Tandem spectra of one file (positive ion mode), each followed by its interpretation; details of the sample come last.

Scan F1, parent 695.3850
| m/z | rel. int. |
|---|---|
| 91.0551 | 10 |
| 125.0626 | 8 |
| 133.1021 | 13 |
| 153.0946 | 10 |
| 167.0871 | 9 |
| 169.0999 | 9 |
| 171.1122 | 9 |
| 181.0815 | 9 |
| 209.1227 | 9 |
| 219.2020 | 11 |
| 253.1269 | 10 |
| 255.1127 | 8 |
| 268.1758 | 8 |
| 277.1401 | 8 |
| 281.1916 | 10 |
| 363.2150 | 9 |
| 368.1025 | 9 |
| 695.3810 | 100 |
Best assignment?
Formula only (level 4): C39H47FN8O3, [M+H]+. RT = 4.0 min.
Fragment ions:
  695.3810: C39H48FN8O3+ precursor
  181.0815: C6H9N6O+
  169.0999: C13H13+

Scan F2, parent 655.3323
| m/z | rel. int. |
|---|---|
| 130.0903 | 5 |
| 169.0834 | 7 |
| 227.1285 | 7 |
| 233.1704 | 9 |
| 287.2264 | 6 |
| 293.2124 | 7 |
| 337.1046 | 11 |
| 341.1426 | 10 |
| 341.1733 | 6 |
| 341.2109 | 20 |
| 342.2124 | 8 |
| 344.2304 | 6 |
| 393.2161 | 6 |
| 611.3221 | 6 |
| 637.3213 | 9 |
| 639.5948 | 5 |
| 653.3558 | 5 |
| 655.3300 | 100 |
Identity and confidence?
Level 4: C37H45F3N2O5 | [M+H]+. RT = 5.4 min.
Fragment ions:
  655.3300: C37H46F3N2O5+ precursor
  637.3213: C37H44F3N2O4+ (H2O lost)

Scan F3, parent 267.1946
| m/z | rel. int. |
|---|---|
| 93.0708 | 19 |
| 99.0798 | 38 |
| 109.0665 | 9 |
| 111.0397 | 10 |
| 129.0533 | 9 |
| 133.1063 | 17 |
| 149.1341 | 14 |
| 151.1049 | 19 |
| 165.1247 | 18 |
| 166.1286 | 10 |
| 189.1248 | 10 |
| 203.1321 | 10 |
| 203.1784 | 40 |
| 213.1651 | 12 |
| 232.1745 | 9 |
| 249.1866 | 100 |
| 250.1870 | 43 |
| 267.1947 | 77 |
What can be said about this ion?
The ion is C16H27O3+. RT = 5.5 min.
Fragment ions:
  267.1947: C16H27O3+ precursor
  249.1866: C16H25O2+ (H2O lost)
  213.1651: C16H21+ (3 H2O lost)
  203.1784: C15H23+ (CH2O2 + H2O lost)
  129.0533: C6H9O3+
  99.0798: C6H11O+
  93.0708: C7H9+

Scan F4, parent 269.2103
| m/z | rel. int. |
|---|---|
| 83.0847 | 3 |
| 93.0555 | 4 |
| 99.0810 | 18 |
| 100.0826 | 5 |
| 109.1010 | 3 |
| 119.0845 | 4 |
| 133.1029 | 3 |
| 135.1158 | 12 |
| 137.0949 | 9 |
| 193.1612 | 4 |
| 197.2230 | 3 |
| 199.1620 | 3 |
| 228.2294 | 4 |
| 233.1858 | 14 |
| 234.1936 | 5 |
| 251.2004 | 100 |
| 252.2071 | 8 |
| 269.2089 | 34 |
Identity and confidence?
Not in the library, but it fragments like FA 18:3;O2 offset by -42.0106 = -C2H2O. 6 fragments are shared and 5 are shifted. That gives C16H28O3 ([M+H]+). The formula is firmer than the structure. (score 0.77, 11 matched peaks). RT = 5.7 min.
Fragment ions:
  269.2089: C16H29O3+ precursor
  251.2004: C16H27O2+ (H2O lost)
  137.0949: C9H13O+
  135.1158: C10H15+
  109.1010: C8H13+
  99.0810: C6H11O+
  83.0847: C6H11+

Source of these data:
Source: Homo sapiens
Instrument: maXis
Preparation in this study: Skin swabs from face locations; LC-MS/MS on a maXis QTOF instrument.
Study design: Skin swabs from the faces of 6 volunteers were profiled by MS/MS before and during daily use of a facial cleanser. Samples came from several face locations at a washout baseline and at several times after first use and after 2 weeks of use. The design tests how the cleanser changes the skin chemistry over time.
Material: facial skin swab
Treatment: no cleanser (washout, water only)
Time: end of washout, week 4
Data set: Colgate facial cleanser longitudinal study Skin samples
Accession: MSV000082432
